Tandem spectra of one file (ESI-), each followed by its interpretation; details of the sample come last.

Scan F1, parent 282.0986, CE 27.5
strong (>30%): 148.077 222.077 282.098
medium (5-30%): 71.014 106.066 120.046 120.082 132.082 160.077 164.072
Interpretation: Tentative composition C13H16NO6-.

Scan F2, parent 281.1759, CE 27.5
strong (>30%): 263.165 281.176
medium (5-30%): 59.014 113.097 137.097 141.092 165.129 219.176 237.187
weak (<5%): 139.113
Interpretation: Composition C16H25O4-; not identified further. Class: Fatty Acyls.

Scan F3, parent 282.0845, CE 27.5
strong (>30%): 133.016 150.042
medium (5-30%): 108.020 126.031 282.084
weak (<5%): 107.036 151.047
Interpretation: Losses: C5H8O4 (an anhydropentose) to 150.042. C10H13N5O5, seen as [M-H]-. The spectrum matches Guanosine, Nc1nc(=O)c2ncn(C3OC(CO)C(O)C3O)c2[nH]1 (MSI level 2). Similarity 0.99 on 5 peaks.

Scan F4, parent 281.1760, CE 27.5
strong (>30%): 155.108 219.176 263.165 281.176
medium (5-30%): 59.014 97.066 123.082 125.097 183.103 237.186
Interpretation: Composition C16H25O4-; not identified further.

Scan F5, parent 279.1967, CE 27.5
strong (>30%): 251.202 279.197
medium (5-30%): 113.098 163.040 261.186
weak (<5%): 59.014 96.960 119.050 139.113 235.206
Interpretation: Ion C17H27O3-, likely [M-H]- of C17H28O3; structure open.

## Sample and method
Study organism: Raphanus sativus
MS platform: Q Exactive
Project: Reference metabolome of Raphanus sativus, several tissues, redundant spectra removed
